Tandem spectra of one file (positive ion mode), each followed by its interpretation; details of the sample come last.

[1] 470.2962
117.055	100% <C5H9O3+>
145.086	76% <C7H13O3+>
143.107	19% <C8H15O2+>
161.081	12% <C7H13O4+>
83.086	7% <C6H11+>
87.044	6% <C4H7O2+>
99.044	5% <C5H7O2+>
227.107	4% <C15H15O2+>
435.197	4%
245.116	4%
421.181	4%
93.070	4%
447.346	4%
107.086	3%
111.081	3%
375.181	3%
85.065	3%
199.112	3%
What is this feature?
C21H44NO10+; most likely C21H40O10 as [M+NH4]+. No structure assigned. Likely class: Carboxylic acids and derivatives. Confidence 0.97. Observed at 8.6 min.

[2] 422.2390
245.139	100% <C12H21O5+>
217.107	74% <C10H17O5+>
111.044	66% <C6H7O2+>
387.204	54%
201.112	50% <C10H17O4+>
111.081	30% <C7H11O+>
115.076	30% <C6H11O2+>
129.055	27% <C6H9O3+>
189.112	26% <C9H17O4+>
83.086	24% <C6H11+>
157.086	20% <C8H13O3+>
143.071	20% <C7H11O3+>
175.097	19% <C8H15O4+>
161.081	16% <C7H13O4+>
213.111	14% <C11H17O4+>
139.076	14% <C8H11O2+>
185.081	13% <C9H13O4+>
83.049	12% <C5H7O+>
Which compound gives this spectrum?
C19H36NO9+; most likely C19H32O9 as [M+NH4]+. No structure assigned. Confidence 0.98. Observed at 8.6 min.

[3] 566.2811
155.070	100% <C8H11O3+>
83.049	72% <C5H7O+>
87.044	34% <C4H7O2+>
169.086	32% <C9H13O3+>
173.081	24% <C8H13O4+>
259.118	21% <C12H19O6+>
101.060	20% <C5H9O2+>
273.133	12% <C13H21O6+>
191.091	12% <C8H15O5+>
277.128	9% <C12H21O7+>
255.123	8% <C13H19O5+>
187.097	8% <C9H15O4+>
105.055	7% <C4H9O3+>
241.106	7%
345.156	6% <C16H25O8+>
359.170	6% <C17H27O8+>
447.346	4%
363.163	4%
What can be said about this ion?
C25H44NO13+; most likely C25H40O13 as [M+NH4]+. No structure assigned. Confidence 1.00. Observed at 8.6 min.

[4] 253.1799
217.159	100% <C15H21O+>
235.169	75% <C15H23O2+>
175.148	47% <C13H19+>
133.101	41% <C10H13+>
121.101	34% <C9H13+>
119.086	30% <C9H11+>
199.148	27% <C15H19+>
159.117	26% <C12H15+>
179.107	25% <C11H15O2+>
95.086	23% <C7H11+>
173.133	20% <C13H17+>
147.117	18% <C11H15+>
107.086	17% <C8H11+>
81.070	14% <C6H9+>
97.065	14% <C6H9O+>
161.096	13%
135.117	13% <C10H15+>
109.101	13% <C8H13+>
Best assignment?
The ion is C15H25O3+. Confidence 1.00. Observed at 8.7 min.

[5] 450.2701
215.128	100% <C11H19O4+>
161.081	70% <C7H13O4+>
111.044	64% <C6H7O2+>
143.070	54% <C7H11O3+>
129.055	43% <C6H9O3+>
201.112	38% <C10H17O4+>
101.060	19% <C5H9O2+>
115.075	18% <C6H11O2+>
183.102	18% <C10H15O3+>
147.065	17% <C6H11O4+>
361.186	10% <C17H29O8+>
83.049	7% <C5H7O+>
233.138	5% <C11H21O5+>
97.065	4% <C6H9O+>
329.160	3%
325.165	2%
447.347	2%
Which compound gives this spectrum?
C21H40NO9+; most likely C21H36O9 as [M+NH4]+. No structure assigned. Confidence 0.98. Observed at 8.8 min.

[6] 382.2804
171.138	100% <C10H19O2+>
89.060	42% <C4H9O2+>
133.086	23% <C6H13O3+>
347.186	15%
177.112	15% <C8H17O4+>
333.170	13%
333.229	13% <C17H33O6+>
365.196	11%
183.138	10% <C11H19O2+>
315.158	9%
287.164	8%
139.112	8% <C9H15O+>
329.175	7%
319.191	7%
269.154	7%
99.044	6% <C5H7O2+>
155.107	6% <C9H15O2+>
273.149	5%
Best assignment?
C18H40NO7+; most likely C18H36O7 as [M+NH4]+. No structure assigned. Confidence 0.98. Observed at 8.9 min.

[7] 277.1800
137.060	100% <C8H9O2+>
277.179	30% <precursor>
111.044	14% <C6H7O2+>
81.070	12% <C6H9+>
231.174	10% <C16H23O+>
175.112	9% <C12H15O+>
109.065	8% <C7H9O+>
245.117	8%
161.096	8% <C11H13O+>
147.117	8% <C11H15+>
133.101	7% <C10H13+>
107.086	7% <C8H11+>
217.122	7% <C14H17O2+>
203.180	7% <C15H23+>
157.101	7% <C12H13+>
203.107	6% <C13H15O2+>
95.086	6% <C7H11+>
121.101	6% <C9H13+>
What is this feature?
The ion is C17H25O3+. Confidence 1.00. Observed at 8.9 min.

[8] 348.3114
348.312	100% <precursor>
120.102	18% <C5H14NO2+>
331.191	14%
102.091	8% <C5H12NO+>
307.049	5%
269.034	4%
225.044	4%
111.117	3% <C8H15+>
88.076	3% <C4H10NO+>
325.059	3%
304.284	3% <C17H38NO3+>
313.179	3%
109.101	3% <C8H13+>
251.023	2%
75.044	2% <C3H7O2+>
132.102	2% <C6H14NO2+>
159.081	2%
269.190	2%
Identity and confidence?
C19H42NO4+; most likely C19H42NO4 as [M]+. No structure assigned. Confidence 0.91. Observed at 8.9 min.

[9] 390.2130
187.097	100% <C9H15O4+>
373.186	76% <C18H29O8+>
111.044	55% <C6H7O2+>
129.055	24% <C6H9O3+>
169.086	19% <C9H13O3+>
101.060	17% <C5H9O2+>
227.128	12% <C12H19O4+>
83.049	9% <C5H7O+>
245.138	8% <C12H21O5+>
147.065	6% <C6H11O4+>
95.086	2%
85.029	2%
141.091	2%
123.080	2%
Annotation?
The ion is C18H32NO8+. Confidence 1.00. Observed at 9.0 min.

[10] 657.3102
657.311	100% <precursor>
413.179	40% <C18H30NaO9+>
227.090	25% <C9H16NaO5+>
453.210	21% <C21H34NaO9+>
111.044	14% <C6H7O2+>
267.121	11% <C12H20NaO5+>
245.139	9% <C12H21O5+>
187.097	8% <C9H15O4+>
129.055	5% <C6H9O3+>
101.060	4% <C5H9O2+>
169.086	4% <C9H13O3+>
227.125	3% <C10H20NaO4+>
97.101	2% <C7H13+>
83.049	2% <C5H7O+>
209.079	2% <C9H14NaO4+>
125.096	2% <C8H13O+>
191.068	2% <C9H12NaO3+>
169.048	2% <C6H10NaO4+>
What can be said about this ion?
C30H50NaO14+; most likely C30H50O14 as [M+Na]+. No structure assigned. Confidence 0.96. Observed at 9.0 min.

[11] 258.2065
226.180	100% <C13H24NO2+>
180.175	23% <C12H22N+>
163.148	21% <C12H19+>
181.159	10% <C12H21O+>
81.070	9% <C6H9+>
173.133	8% <C13H17+>
107.086	7% <C8H11+>
95.086	7% <C7H11+>
83.086	6% <C6H11+>
121.101	6% <C9H13+>
97.101	5% <C7H13+>
208.170	5% <C13H22NO+>
198.185	4% <C12H24NO+>
93.070	3%
97.065	3%
111.081	2%
191.143	2%
131.086	2%
Identity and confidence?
C14H28NO3+; most likely C14H27NO3 as [M+H]+. No structure assigned. Confidence 0.99. Observed at 9.1 min.
Ranked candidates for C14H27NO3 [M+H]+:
COC(=O)CCCCCCCCCCCC(N)=O (in silico), p=0.09
14-amino-14-oxotetradecanoic acid, NC(=O)CCCCCCCCCCCCC(=O)O (in silico), p=0.03
other, p=0.88

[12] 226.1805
226.180	100% <precursor>
180.175	71% <C12H22N+>
163.148	31% <C12H19+>
81.070	27% <C6H9+>
83.086	23% <C6H11+>
95.086	21% <C7H11+>
107.086	19% <C8H11+>
121.101	18% <C9H13+>
97.101	15% <C7H13+>
181.159	12% <C12H21O+>
198.185	10%
173.133	10% <C13H17+>
93.070	10% <C7H9+>
208.170	8% <C13H22NO+>
124.112	8% <C8H14N+>
111.081	7% <C7H11O+>
97.065	7% <C6H9O+>
138.128	6% <C9H16N+>
Which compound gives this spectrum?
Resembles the [M+H-H2O]+ spectrum of Brassylic acid (O=C(O)CCCCCCCCCCCC(=O)O, m/z 227.1642); the precursor differs by +HN -O. (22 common, 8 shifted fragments) That gives C13H24NO2+. Most simply O replaced by NH (such as acid to amide), position undetermined. The formula is firmer than the structure. Possibly an in-source product of scan 11. Observed at 9.1 min.

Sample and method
Source given for the study: environmental samples
Instrument: Q Exactive
This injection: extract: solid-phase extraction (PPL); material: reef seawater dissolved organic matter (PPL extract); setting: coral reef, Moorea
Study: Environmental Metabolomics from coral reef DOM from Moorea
